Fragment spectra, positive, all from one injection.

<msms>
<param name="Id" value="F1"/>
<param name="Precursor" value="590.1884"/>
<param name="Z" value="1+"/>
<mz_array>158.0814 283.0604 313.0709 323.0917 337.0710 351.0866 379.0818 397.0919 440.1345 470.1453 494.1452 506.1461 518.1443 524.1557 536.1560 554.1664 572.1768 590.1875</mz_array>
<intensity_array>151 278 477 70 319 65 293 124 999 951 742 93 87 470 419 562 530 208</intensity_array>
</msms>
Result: Likely formula C28H31NO13 ([M+H]+, ion C28H32NO13+). Eluted at 116 s.
Assigned peaks: m/z 158.0814 C7H12NO3+; m/z 283.0604 C16H11O5+; m/z 313.0709 C17H13O6+; m/z 323.0917 C19H15O5+; m/z 337.0710 C19H13O6+; m/z 351.0866 C20H15O6+; m/z 379.0818 C21H15O7+; m/z 397.0919 C21H17O8+; m/z 440.1345 C23H22NO8+; m/z 470.1453 C24H24NO9+; m/z 494.1452 C26H24NO9+ (loss of C2H8O4); m/z 506.1461 C27H24NO9+ (loss of CH8O4); m/z 518.1443 C28H24NO9+ (loss of H8O4); m/z 524.1557 C27H26NO10+ (loss of CH6O3); m/z 536.1560 C28H26NO10+ (loss of 3 H2O); m/z 554.1664 C28H28NO11+ (loss of 2 H2O); m/z 572.1768 C28H30NO12+ (loss of H2O); m/z 590.1875 precursor

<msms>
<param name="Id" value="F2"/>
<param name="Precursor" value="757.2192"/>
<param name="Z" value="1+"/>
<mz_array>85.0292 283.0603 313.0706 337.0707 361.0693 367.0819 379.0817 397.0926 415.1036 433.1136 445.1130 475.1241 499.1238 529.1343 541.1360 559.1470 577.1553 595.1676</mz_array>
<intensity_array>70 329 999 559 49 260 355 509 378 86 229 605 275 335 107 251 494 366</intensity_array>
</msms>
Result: Composition C33H41O20+; not identified further. Class: Flavonoids. Eluted at 117 s.
Assigned peaks: m/z 85.0292 C4H5O2+; m/z 283.0603 C16H11O5+; m/z 313.0706 C17H13O6+; m/z 337.0707 C19H13O6+; m/z 361.0693 C21H13O6+; m/z 367.0819 C20H15O7+; m/z 379.0817 C21H15O7+; m/z 397.0926 C21H17O8+; m/z 415.1036 C21H19O9+; m/z 433.1136 C21H21O10+; m/z 445.1130 C22H21O10+; m/z 475.1241 C23H23O11+; m/z 499.1238 C25H23O11+; m/z 529.1343 C26H25O12+; m/z 559.1470 C27H27O13+; m/z 577.1553 C27H29O14+; m/z 595.1676 C27H31O15+

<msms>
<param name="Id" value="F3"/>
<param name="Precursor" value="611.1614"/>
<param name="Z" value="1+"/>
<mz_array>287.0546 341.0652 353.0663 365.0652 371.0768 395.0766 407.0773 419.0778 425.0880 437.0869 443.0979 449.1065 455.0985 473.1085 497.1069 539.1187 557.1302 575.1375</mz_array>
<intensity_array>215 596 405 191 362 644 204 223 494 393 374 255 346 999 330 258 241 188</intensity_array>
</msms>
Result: Composition C27H31O16+; not identified further. Eluted at 117 s.
Assigned peaks: m/z 287.0546 C15H11O6+; m/z 341.0652 C18H13O7+; m/z 353.0663 C19H13O7+; m/z 371.0768 C19H15O8+; m/z 443.0979 C22H19O10+; m/z 449.1065 C21H21O11+; m/z 473.1085 C23H21O11+; m/z 497.1069 C25H21O11+; m/z 539.1187 C27H23O12+ (loss of H8O4); m/z 557.1302 C27H25O13+ (loss of 3 H2O); m/z 575.1375 C27H27O14+ (loss of 2 H2O)

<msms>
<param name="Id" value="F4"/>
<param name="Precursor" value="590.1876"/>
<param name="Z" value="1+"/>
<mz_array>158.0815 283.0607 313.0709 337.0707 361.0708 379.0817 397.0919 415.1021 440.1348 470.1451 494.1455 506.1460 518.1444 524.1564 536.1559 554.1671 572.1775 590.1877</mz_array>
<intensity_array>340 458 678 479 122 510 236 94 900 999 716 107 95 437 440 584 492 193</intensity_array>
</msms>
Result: Likely formula C28H31NO13 ([M+H]+, ion C28H32NO13+). Eluted at 117 s.
Assigned peaks: m/z 158.0815 C7H12NO3+; m/z 283.0607 C16H11O5+; m/z 313.0709 C17H13O6+; m/z 337.0707 C19H13O6+; m/z 379.0817 C21H15O7+; m/z 397.0919 C21H17O8+; m/z 415.1021 C21H19O9+; m/z 440.1348 C23H22NO8+; m/z 470.1451 C24H24NO9+; m/z 494.1455 C26H24NO9+ (loss of C2H8O4); m/z 506.1460 C27H24NO9+ (loss of CH8O4); m/z 518.1444 C28H24NO9+ (loss of H8O4); m/z 524.1564 C27H26NO10+ (loss of CH6O3); m/z 536.1559 C28H26NO10+ (loss of 3 H2O); m/z 554.1671 C28H28NO11+ (loss of 2 H2O); m/z 572.1775 C28H30NO12+ (loss of H2O); m/z 590.1877 precursor

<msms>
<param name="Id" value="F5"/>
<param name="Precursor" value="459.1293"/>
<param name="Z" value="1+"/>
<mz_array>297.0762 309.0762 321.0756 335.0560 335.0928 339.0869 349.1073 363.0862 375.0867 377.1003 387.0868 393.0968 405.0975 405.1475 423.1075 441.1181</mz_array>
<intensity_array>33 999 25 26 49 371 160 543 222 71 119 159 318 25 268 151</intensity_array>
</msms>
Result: Likely formula C23H22O10 ([M+H]+, ion C23H23O10+). Eluted at 117 s.
Assigned peaks: m/z 309.0762 C18H13O5+; m/z 335.0928 C20H15O5+; m/z 339.0869 C19H15O6+; m/z 349.1073 C21H17O5+; m/z 363.0862 C21H15O6+ (loss of C2H8O4); m/z 375.0867 C22H15O6+ (loss of CH8O4); m/z 387.0868 C23H15O6+ (loss of H8O4); m/z 393.0968 C22H17O7+ (loss of CH6O3); m/z 405.0975 C23H17O7+ (loss of 3 H2O); m/z 423.1075 C23H19O8+ (loss of 2 H2O); m/z 441.1181 C23H21O9+ (loss of H2O)

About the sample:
Organism: Passiflora incarnata
Instrument: Orbitrap Fusion
Material: leaf
Setting: botanical garden, adult live plants
Title: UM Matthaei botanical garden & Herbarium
